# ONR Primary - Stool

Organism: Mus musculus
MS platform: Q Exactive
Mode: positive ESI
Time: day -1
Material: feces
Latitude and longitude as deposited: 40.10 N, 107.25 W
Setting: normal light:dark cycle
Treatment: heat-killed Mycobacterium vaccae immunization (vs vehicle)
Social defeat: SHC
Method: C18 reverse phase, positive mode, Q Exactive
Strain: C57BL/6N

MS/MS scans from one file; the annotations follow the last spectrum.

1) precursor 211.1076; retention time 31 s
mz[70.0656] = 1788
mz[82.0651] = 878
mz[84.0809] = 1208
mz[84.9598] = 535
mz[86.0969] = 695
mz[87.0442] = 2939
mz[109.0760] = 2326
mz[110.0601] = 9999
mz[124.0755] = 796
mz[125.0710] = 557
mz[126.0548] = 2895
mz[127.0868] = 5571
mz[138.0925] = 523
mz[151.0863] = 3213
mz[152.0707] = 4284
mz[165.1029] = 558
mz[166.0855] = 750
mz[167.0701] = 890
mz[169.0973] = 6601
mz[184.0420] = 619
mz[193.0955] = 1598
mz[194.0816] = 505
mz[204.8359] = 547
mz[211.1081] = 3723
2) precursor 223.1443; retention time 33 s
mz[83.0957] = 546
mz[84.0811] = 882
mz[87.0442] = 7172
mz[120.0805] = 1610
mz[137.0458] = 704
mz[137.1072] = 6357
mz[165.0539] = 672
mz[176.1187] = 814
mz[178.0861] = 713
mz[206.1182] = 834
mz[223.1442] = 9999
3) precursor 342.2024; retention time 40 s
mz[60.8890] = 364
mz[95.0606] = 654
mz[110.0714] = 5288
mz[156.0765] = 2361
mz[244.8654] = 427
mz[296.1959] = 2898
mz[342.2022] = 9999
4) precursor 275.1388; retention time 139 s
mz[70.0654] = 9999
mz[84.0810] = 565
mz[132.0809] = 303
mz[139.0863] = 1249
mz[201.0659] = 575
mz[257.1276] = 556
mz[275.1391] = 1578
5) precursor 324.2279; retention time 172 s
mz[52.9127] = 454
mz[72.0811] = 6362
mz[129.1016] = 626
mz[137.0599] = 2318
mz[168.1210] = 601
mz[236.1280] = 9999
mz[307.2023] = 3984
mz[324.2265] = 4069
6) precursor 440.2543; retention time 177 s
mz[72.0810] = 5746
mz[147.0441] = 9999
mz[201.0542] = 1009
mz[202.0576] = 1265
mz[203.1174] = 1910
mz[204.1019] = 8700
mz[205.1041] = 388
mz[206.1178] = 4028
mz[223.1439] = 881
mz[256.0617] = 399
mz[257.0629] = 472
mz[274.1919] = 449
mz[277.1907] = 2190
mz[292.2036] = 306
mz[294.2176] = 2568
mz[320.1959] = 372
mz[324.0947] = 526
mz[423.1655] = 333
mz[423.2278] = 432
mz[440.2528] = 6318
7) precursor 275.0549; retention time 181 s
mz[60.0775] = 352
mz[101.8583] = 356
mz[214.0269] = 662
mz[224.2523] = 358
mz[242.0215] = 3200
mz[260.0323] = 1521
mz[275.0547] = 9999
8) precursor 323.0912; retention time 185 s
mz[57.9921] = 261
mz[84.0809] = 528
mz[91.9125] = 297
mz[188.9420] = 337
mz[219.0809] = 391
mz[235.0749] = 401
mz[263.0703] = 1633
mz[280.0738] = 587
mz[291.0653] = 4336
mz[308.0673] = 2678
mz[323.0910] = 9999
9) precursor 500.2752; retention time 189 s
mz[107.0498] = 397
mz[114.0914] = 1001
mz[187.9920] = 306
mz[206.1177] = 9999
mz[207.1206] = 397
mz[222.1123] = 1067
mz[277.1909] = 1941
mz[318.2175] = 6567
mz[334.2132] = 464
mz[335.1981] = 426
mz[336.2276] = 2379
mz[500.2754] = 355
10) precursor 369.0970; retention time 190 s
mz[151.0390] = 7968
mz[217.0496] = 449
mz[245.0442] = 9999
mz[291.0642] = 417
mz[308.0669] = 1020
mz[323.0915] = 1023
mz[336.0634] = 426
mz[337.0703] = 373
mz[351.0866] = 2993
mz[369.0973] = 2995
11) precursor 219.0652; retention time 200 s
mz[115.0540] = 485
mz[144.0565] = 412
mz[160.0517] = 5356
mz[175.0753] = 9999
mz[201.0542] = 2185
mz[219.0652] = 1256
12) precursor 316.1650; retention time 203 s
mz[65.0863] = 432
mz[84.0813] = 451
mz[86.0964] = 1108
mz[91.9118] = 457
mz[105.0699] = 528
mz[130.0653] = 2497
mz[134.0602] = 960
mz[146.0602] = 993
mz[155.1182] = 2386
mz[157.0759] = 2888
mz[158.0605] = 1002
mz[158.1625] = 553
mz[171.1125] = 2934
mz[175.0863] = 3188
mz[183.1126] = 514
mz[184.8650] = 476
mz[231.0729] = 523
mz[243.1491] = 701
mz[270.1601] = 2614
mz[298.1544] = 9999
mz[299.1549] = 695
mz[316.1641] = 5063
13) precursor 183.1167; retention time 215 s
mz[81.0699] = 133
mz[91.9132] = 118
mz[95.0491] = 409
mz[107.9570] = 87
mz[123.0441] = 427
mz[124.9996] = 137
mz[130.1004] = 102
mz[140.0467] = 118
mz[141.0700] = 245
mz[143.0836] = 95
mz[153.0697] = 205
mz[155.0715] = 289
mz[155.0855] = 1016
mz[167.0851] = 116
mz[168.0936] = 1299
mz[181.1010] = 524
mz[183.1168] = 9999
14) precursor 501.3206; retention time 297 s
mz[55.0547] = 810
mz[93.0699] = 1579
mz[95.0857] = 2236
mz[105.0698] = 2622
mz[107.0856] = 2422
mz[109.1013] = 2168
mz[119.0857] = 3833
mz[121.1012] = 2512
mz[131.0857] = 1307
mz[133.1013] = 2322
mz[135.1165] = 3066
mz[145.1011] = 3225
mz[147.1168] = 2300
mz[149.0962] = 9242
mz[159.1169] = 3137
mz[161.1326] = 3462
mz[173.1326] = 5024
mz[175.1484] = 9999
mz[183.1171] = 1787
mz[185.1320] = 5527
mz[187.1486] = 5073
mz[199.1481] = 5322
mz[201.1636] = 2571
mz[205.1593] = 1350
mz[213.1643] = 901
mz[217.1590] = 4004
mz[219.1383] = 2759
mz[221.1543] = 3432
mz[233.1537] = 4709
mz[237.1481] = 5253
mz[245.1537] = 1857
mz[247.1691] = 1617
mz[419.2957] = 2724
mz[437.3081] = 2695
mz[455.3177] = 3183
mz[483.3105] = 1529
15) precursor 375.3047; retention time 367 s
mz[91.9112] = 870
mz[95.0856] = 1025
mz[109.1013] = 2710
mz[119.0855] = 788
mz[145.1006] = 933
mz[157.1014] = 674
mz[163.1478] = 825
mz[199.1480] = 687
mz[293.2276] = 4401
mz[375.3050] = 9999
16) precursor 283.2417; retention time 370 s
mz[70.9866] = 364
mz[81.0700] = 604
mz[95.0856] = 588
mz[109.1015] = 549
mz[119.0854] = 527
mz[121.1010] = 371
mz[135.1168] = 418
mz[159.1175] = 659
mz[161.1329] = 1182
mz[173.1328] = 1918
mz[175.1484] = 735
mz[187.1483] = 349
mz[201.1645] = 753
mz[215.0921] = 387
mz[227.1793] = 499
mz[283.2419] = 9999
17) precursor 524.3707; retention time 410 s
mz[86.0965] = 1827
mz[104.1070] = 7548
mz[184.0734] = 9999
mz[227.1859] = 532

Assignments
1 (211.1076): Ion C10H15N2O3+, likely [M+H]+ of C10H14N2O3; structure open.
Annotated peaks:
- 211.1081 precursor
- 194.0816 C10H12NO3+ (NH3 lost)
- 169.0973 C8H13N2O2+ (C2H2O lost)
- 167.0701 C9H11O3+ (CH4N2 lost)
- 166.0855 C9H12NO2+ (CH3NO lost)
- 165.1029 C9H13N2O+ (CH2O2 lost)
- 152.0707 C8H10NO2+ (C2H5NO lost)
- 151.0863 C8H11N2O+ (C2H4O2 lost)
- 127.0868 C6H11N2O+ (C4H4O2 lost)
- 126.0548 C6H8NO2+ (C4H7NO lost)
- 125.0710 C6H9N2O+ (C4H6O2 lost)
- 124.0755 C7H10NO+ (C3H5NO2 lost)
- 110.0601 C6H8NO+
- 109.0760 C6H9N2+
- 87.0442 C4H7O2+
- 86.0969 C5H12N+
- 84.0809 C5H10N+
- 82.0651 C5H8N+
- 70.0656 C4H8N+
2 (223.1443): Best ion formula, uncertain: C12H19N2O2+.
Annotated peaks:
- 223.1442 precursor
- 206.1182 C12H16NO2+ (NH3 lost)
- 178.0861 C10H12NO2+ (C2H7N lost)
- 137.1072 C8H13N2+ (C4H6O2 lost)
- 120.0805 C8H10N+
- 87.0442 C4H7O2+
- 84.0811 C5H10N+
3 (342.2024): Ion C16H28N3O5+, likely [M+H]+ of C16H27N3O5; structure open. Class: Carboxylic acids and derivatives.
Structure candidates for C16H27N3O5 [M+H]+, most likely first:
- O=C(CC(O)CCCCCCCO)NC(Cc1cnc[nH]1)C(=O)O (in silico) (16%)
- something else (84%)
Annotated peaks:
- 342.2022 precursor
- 296.1959 C15H26N3O3+ (CH2O2 lost)
- 156.0765 C6H10N3O2+
- 110.0714 C5H8N3+
- 95.0606 C5H7N2+
4 (275.1388): Ion C15H19N2O3+, likely [M+H]+ of C15H18N2O3; structure open.
Structure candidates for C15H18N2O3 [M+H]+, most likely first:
- O=C(NC1(C(=O)O)CC1c1ccccc1)C1CCCN1 (in silico) (8%)
- O=C(O)C1Cc2ccccc2CN1C(=O)C1CCCN1 (4%)
- something else (88%)
Annotated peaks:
- 275.1391 precursor
- 257.1276 C15H17N2O2+ (H2O lost)
- 201.0659 C11H9N2O2+ (C4H10O lost)
- 139.0863 C7H11N2O+
- 84.0810 C5H10N+
- 70.0654 C4H8N+
5 (324.2279): Ion C17H30N3O3+, likely [M+H]+ of C17H29N3O3; structure open. Class: Phenols.
Structure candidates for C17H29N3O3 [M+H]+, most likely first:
- COc1cc(CCC(=O)NCCCNCCCCN)ccc1O (in silico) (19%)
- COc1cc(CCC(=O)NCCCCNCCCN)ccc1O (in silico) (3%)
- something else (78%)
Annotated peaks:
- 324.2265 precursor
- 307.2023 C17H27N2O3+ (NH3 lost)
- 236.1280 C13H18NO3+ (C4H12N2 lost)
- 137.0599 C8H9O2+
- 129.1016 C6H13N2O+
- 72.0811 C4H10N+
6 (440.2543): Ion C25H34N3O4+, likely [M+H]+ of C25H33N3O4; structure open.
Structure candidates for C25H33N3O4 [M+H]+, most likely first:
- O=C(C=Cc1ccc(O)cc1)NCCCNCCCCNC(=O)CCc1ccc(O)cc1 (in silico) (9%)
- NCCCCN(CCCNC(=O)C=Cc1ccc(O)cc1)C(=O)CCc1ccc(O)cc1 (in silico) (3%)
- something else (88%)
Annotated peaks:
- 440.2528 precursor
- 423.2278 C25H31N2O4+ (NH3 lost)
- 294.2176 C16H28N3O2+
- 277.1907 C16H25N2O2+
- 274.1919 C16H24N3O+
- 223.1439 C12H19N2O2+
- 206.1178 C12H16NO2+
- 204.1019 C12H14NO2+
- 203.1174 C12H15N2O+
- 201.0542 C12H9O3+
- 147.0441 C9H7O2+
- 72.0810 C4H10N+
7 (275.0549): Ion C14H11O6+, likely [M+H]+ of C14H10O6; structure open.
Annotated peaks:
- 275.0547 precursor
- 260.0323 C13H8O6+•
8 (323.0912): The ion is best explained as C19H15O5+.
Annotated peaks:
- 323.0910 precursor
- 308.0673 C18H12O5+•
- 291.0653 C18H11O4+ (CH4O lost)
- 280.0738 C17H12O4+•
- 263.0703 C17H11O3+ (C2H4O2 lost)
- 235.0749 C16H11O2+ (C3H4O3 lost)
- 219.0809 C16H11O+
9 (500.2752): Ion C27H38N3O6+, likely [M+H]+ of C27H37N3O6; structure open. Class: Phenols.
Structure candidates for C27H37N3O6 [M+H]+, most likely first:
- CC(=O)NCCCCN(CCCNC(=O)CCc1ccc(O)cc1)C(=O)CCc1ccc(O)c(O)c1 (in silico) (8%)
- CC(=O)NCCCCN(CCCNC(=O)CCc1ccc(O)c(O)c1)C(=O)CCc1ccc(O)cc1 (in silico) (6%)
- something else (86%)
Annotated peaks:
- 500.2754 precursor
- 336.2276 C18H30N3O3+
- 335.1981 C18H27N2O4+
- 334.2132 C18H28N3O3+
- 318.2175 C18H28N3O2+
- 277.1909 C16H25N2O2+
- 222.1123 C12H16NO3+
- 206.1177 C12H16NO2+
- 114.0914 C6H12NO+
10 (369.0970): The ion is C20H17O7+.
Annotated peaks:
- 369.0973 precursor
- 351.0866 C20H15O6+ (H2O lost)
- 323.0915 C19H15O5+ (CH2O2 lost)
- 308.0669 C18H12O5+•
- 291.0642 C18H11O4+ (C2H6O3 lost)
- 245.0442 C13H9O5+
- 217.0496 C12H9O4+
- 151.0390 C8H7O3+
11 (219.0652): Ion C12H11O4+, likely [M+H]+ of C12H10O4; structure open. Class: Naphthalenes.
Structure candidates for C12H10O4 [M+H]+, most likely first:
- COc1cc(C(=O)O)cc2cccc(O)c12 (9%)
- 6-hydroxy-4-methoxynaphthalene-2-carboxylic acid, COc1cc(C(=O)O)cc2ccc(O)cc12 (3%)
- something else (88%)
Annotated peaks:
- 219.0652 precursor
- 201.0542 C12H9O3+ (H2O lost)
- 175.0753 C11H11O2+ (CO2 lost)
- 160.0517 C10H8O2+•
- 115.0540 C9H7+
12 (316.1650): [M+H]+ of C17H21N3O3; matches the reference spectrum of CC(C)CC1NC(=O)C2CC3(O)c4ccccc4NC3N2C1=O. Isomers are not excluded. (Indoles and derivatives).
Annotated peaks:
- 316.1641 precursor
- 298.1544 C17H20N3O2+ (H2O lost)
- 270.1601 C16H20N3O+ (CH2O2 lost)
- 243.1491 C15H19N2O+ (C2H3NO2 lost)
- 183.1126 C9H15N2O2+
- 175.0863 C10H11N2O+
- 171.1125 C8H15N2O2+
- 158.0605 C10H8NO+
- 157.0759 C10H9N2+
- 155.1182 C8H15N2O+
- 146.0602 C9H8NO+
- 134.0602 C8H8NO+
- 130.0653 C9H8N+
- 86.0964 C5H12N+
- 84.0813 C5H10N+
13 (183.1167): The ion is C14H15+.
Annotated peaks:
- 183.1168 precursor
- 168.0936 C13H12+•
- 167.0851 C13H11+ (CH4 lost)
- 155.0855 C12H11+ (C2H4 lost)
- 153.0697 C12H9+ (C2H6 lost)
- 141.0700 C11H9+ (C3H6 lost)
- 81.0699 C6H9+
14 (501.3206): The ion is C30H45O6+. Class: Prenol lipids.
Annotated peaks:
- 483.3105 C30H43O5+ (H2O lost)
- 455.3177 C29H43O4+ (CH2O2 lost)
- 419.2957 C29H39O2+ (CH6O4 lost)
- 247.1691 C16H23O2+
- 245.1537 C16H21O2+
- 237.1481 C14H21O3+
- 233.1537 C15H21O2+
- 221.1543 C14H21O2+
- 219.1383 C14H19O2+
- 217.1590 C15H21O+
- 213.1643 C16H21+
- 205.1593 C14H21O+
- 201.1636 C15H21+
- 199.1481 C15H19+
- 187.1486 C14H19+
- 185.1320 C14H17+
- 183.1171 C14H15+
- 175.1484 C13H19+
- 173.1326 C13H17+
- 161.1326 C12H17+
- 159.1169 C12H15+
- 149.0962 C10H13O+
- 147.1168 C11H15+
- 145.1011 C11H13+
- 135.1165 C10H15+
- 133.1013 C10H13+
- 131.0857 C10H11+
- 121.1012 C9H13+
- 119.0857 C9H11+
- 109.1013 C8H13+
- 107.0856 C8H11+
- 105.0698 C8H9+
- 95.0857 C7H11+
- 93.0699 C7H9+
- 55.0547 C4H7+
15 (375.3047): Best ion formula, uncertain: C28H39+.
Annotated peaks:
- 375.3050 precursor
- 293.2276 C22H29+ (C6H10 lost)
- 199.1480 C15H19+
- 163.1478 C12H19+
- 157.1014 C12H13+
- 145.1006 C11H13+
- 119.0855 C9H11+
- 109.1013 C8H13+
- 95.0856 C7H11+
16 (283.2417): The ion is C21H31+.
Structure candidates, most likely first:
- C=CC1CCC2C3C(O)CC4CC(O)CCC4(C)C3CCC12C as [M+H-2H2O]+ (22%)
- C=CC1CCC2(O)C3CCC4CC(O)CCC4(C)C3CCC12C as [M+H-2H2O]+ (7%)
- C=C1CCC2C3CC=C4C=C(C)CCC4(C)C3CCC12C as [M+H]+ (5%)
- something else (66%)
Annotated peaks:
- 283.2419 precursor
- 227.1793 C17H23+ (C4H8 lost)
- 201.1645 C15H21+ (C6H10 lost)
- 187.1483 C14H19+ (C7H12 lost)
- 175.1484 C13H19+
- 173.1328 C13H17+
- 161.1329 C12H17+
- 159.1175 C12H15+
- 135.1168 C10H15+
- 121.1010 C9H13+
- 119.0854 C9H11+
- 109.1015 C8H13+
- 95.0856 C7H11+
- 81.0700 C6H9+
17 (524.3707): The ion is C26H55NO7P+. Class: Glycerophospholipids.
Annotated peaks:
- 184.0734 C5H15NO4P+
- 104.1070 C5H14NO+
- 86.0965 C5H12N+
